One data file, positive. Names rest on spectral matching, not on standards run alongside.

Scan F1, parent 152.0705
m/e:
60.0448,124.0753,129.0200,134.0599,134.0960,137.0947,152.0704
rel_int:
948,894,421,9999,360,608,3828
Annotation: Ion formula C8H10NO2+; adduct and structure open. Observed at 15 s.
Peak formulas, by exact mass: 60.0448 = C2H6NO+ (C6H4O lost); 124.0753 = C7H10NO+ (CO lost); 134.0599 = C8H8NO+ (H2O lost); 152.0704 = precursor

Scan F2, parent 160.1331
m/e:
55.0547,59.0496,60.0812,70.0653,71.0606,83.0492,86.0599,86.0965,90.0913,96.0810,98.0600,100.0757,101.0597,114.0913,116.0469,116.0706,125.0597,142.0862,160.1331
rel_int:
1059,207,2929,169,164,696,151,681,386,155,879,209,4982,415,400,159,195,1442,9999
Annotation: Ion formula C8H18NO2+; adduct and structure open. Likely class: Carboxylic acids and derivatives. Observed at 17 s.
Peak formulas, by exact mass: 55.0547 = C4H7+; 59.0496 = C3H7O+; 60.0812 = C3H10N+; 83.0492 = C5H7O+ (C3H11NO lost); 86.0965 = C5H12N+ (C3H6O2 lost); 90.0913 = C4H12NO+ (C4H6O lost); 98.0600 = C5H8NO+ (C3H10O lost); 100.0757 = C5H10NO+ (C3H8O lost); 101.0597 = C5H9O2+ (C3H9N lost); 114.0913 = C6H12NO+ (C2H6O lost); 160.1331 = precursor

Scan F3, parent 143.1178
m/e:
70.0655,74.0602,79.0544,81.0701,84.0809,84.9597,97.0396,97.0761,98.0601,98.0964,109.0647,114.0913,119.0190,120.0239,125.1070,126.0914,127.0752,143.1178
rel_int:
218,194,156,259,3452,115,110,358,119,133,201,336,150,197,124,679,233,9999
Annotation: Ion formula C7H15N2O+; adduct and structure open. Observed at 18 s.
Peak formulas, by exact mass: 70.0655 = C4H8N+ (C3H7NO lost); 74.0602 = C3H8NO+ (C4H7N lost); 79.0544 = C6H7+ (CH8N2O lost); 81.0701 = C6H9+ (CH6N2O lost); 84.0809 = C5H10N+ (C2H5NO lost); 97.0761 = C5H9N2+ (C2H6O lost); 114.0913 = C6H12NO+ (CH3N lost); 126.0914 = C7H12NO+ (NH3 lost); 143.1178 = precursor

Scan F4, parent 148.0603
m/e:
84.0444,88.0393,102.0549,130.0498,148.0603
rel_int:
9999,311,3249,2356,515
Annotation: [M+H]+, C5H9NO4, NC(CCC(=O)O)C(=O)O, glutamic acid [level 2]. (Organic acids and derivatives > Carboxylic acids and derivatives). Observed at 19 s.
Peak formulas, by exact mass: 84.0444 = C4H6NO+ (CH2O2 + H2O lost); 102.0549 = C4H8NO2+ (CH2O2 lost); 130.0498 = C5H8NO3+ (H2O lost); 148.0603 = precursor

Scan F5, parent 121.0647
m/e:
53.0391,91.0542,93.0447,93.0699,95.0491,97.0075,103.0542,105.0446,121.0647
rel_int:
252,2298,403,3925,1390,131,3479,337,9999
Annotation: Ion formula C8H9O+; adduct and structure open. Observed at 21 s.
Peak formulas, by exact mass: 53.0391 = C4H5+ (C4H4O lost); 91.0542 = C7H7+ (CH2O lost); 93.0699 = C7H9+ (CO lost); 95.0491 = C6H7O+ (C2H2 lost); 103.0542 = C8H7+ (H2O lost); 121.0647 = precursor

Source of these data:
Source given for the study: environmental samples
MS platform: Q Exactive
Method: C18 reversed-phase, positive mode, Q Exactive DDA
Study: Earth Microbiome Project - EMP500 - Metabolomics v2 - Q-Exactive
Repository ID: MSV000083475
